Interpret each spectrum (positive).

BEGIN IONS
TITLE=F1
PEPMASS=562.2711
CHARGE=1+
249.071 100
197.130 93 C10H17N2O2+
173.129 80 C8H17N2O2+
187.145 64 C9H19N2O2+
215.140 62 C10H19N2O3+
215.103 57 C9H15N2O4+
201.124 46 C9H17N2O3+
187.110 29
296.198 24
316.147 18 C8H22N5O8+
142.122 15 C8H16NO+
183.111 15
198.129 14 C14H16N+
348.140 14 C13H22N3O8+
END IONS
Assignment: Ion C23H40N5O11+, likely [M+H]+ of C23H39N5O11; structure open. Likely class: Carboxylic acids and derivatives. It comes off at 2.1 min.

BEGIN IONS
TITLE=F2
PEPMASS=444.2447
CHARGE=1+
244.130 100 C10H18N3O4+
147.077 64 C5H11N2O3+
173.128 25 C8H17N2O2+
245.136 13
183.147 12
148.075 9 C9H10NO+
227.101 9
226.118 7 C10H16N3O3+
130.049 7 C5H8NO3+
231.097 5 C9H15N2O5+
263.104 5
175.118 5 C6H15N4O2+
201.125 5 C9H17N2O3+
174.134 5 C6H16N5O+
END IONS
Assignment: Ion C19H34N5O7+, likely [M+H]+ of C19H33N5O7; structure open. It comes off at 1.3 min.
Possible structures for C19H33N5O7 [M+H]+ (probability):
- CCC(C)C(NC(=O)C(N)CO)C(=O)N1CCCC1C(=O)NC(CCC(N)=O)C(=O)O (in silico), p=0.13
- CC(C)CC(NC(=O)C(N)CO)C(=O)N1CCCC1C(=O)NC(CCC(N)=O)C(=O)O (in silico), p=0.06
- other, p=0.81

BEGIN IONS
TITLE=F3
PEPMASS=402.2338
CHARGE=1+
133.061 100 C4H9N2O3+
129.103 88 C6H13N2O+
171.114 63 C8H15N2O2+
157.100 34
232.127 32
215.102 15
143.119 12 C7H15N2O+
270.182 10 C13H24N3O3+
172.120 10
116.034 9 C4H6NO3+
289.147 9
402.231 8 C17H32N5O6+ (precursor)
272.133 7
229.113 7 C5H17N4O6+
END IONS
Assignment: Ion C17H32N5O6+, likely [M+H]+ of C17H31N5O6; structure open. It comes off at 1.1 min.

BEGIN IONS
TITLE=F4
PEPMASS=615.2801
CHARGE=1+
247.109 100
369.172 23
615.273 15
248.110 14
351.170 13
240.137 10
129.103 6 C6H13N2O+
268.128 6
150.058 6 C5H12NO2S+
110.074 5
227.105 5
205.100 5
209.095 5
466.237 5
END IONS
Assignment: Ion C26H43N6O9S+, likely [M+H]+ of C26H42N6O9S; structure open. It comes off at 1.3 min.
Possible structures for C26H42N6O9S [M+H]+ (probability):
- CSCCC(NC(=O)C1CCCN1C(=O)C(CCC(=O)O)NC(=O)C(CCCCN)NC(=O)C1CCC(=O)N1)C(=O)O (in silico), p=0.21
- other, p=0.79

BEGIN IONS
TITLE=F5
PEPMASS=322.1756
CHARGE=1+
120.081 100 C8H10N+
223.109 30 C11H15N2O3+
261.128 11
129.102 10 C6H13N2O+
219.145 9
248.114 9
253.133 8
194.077 7
130.047 7
246.132 7
171.045 7 C11H7O2+
121.087 7
249.956 6
177.105 6
END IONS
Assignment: Ion C16H24N3O4+, likely [M+H]+ of C16H23N3O4; structure open. It comes off at 1.3 min.
Possible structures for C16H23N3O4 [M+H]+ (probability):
- Phe-Val-Gly, CC(C)C(NC(=O)C(N)Cc1ccccc1)C(=O)NCC(=O)O, p=0.10
- Val-Phe-Gly, CC(C)C(N)C(=O)NC(Cc1ccccc1)C(=O)NCC(=O)O, p=0.06
- Phe-Gly-Val, CC(C)C(NC(=O)CNC(=O)C(N)Cc1ccccc1)C(=O)O, p=0.04
- other, p=0.80

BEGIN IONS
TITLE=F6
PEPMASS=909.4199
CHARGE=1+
215.140 100 C10H19N2O3+
455.212 29
216.143 13
338.136 6
215.108 3
169.138 3
456.225 3
409.207 2
410.212 2
338.183 1
437.203 1
170.136 1
END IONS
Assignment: Composition C40H61N8O16+; not identified further. It comes off at 2.2 min.
Possible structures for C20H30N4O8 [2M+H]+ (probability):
- CC(C)C(NC(=O)C1CCCN1C(=O)C(CCC(=O)O)NC(=O)C1CCC(=O)N1)C(=O)O (in silico), p=0.21
- other, p=0.79

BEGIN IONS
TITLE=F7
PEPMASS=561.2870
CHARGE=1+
343.158 100
214.117 90
244.090 32
215.139 23 C10H19N2O3+
344.164 23
326.135 23 C14H20N3O6+
197.092 21 C9H13N2O3+
186.126 19
245.079 18
169.096 16
411.217 14
215.101 13
216.098 12 C8H14N3O4+
226.079 11
END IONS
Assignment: Ion C23H41N6O10+, likely [M+H]+ of C23H40N6O10; structure open. It comes off at 1.1 min.
Possible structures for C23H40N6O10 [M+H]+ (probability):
- CCC(C)C(NC(=O)C(CCC(=O)O)NC(=O)C(CC(N)=O)NC(=O)C(N)C(C)C)C(=O)NC(CO)C(=O)O (in silico), p=0.15
- other, p=0.85

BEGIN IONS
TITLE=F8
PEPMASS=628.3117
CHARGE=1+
244.165 100 C11H22N3O3+
628.307 69 C27H46N7O8S+ (precursor)
314.115 44
226.155 16 C11H20N3O2+
315.202 13
104.055 12
147.114 10 C6H15N2O2+
238.115 9 C6H16N5O5+
245.166 8
385.150 7 C11H25N6O7S+
129.101 7 C6H13N2O+
315.118 6
227.139 4
130.088 3
END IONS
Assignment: Ion C27H46N7O8S+, likely [M+H]+ of C27H45N7O8S; structure open. It comes off at 1.5 min.
Possible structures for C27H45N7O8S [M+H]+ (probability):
- CSCCC(NC(=O)C(C)NC(=O)C1CCC(=O)N1)C(=O)NC(C)C(=O)N1CCCC1C(=O)NC(CCCCN)C(=O)O (in silico), p=0.20
- other, p=0.80

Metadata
Organism or sample type: Vibrio mediterranei
Mass spectrometer: maXis
Method: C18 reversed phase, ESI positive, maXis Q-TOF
Treatment: monoculture
Setting: 28 °C
Material: bacterial culture
Project: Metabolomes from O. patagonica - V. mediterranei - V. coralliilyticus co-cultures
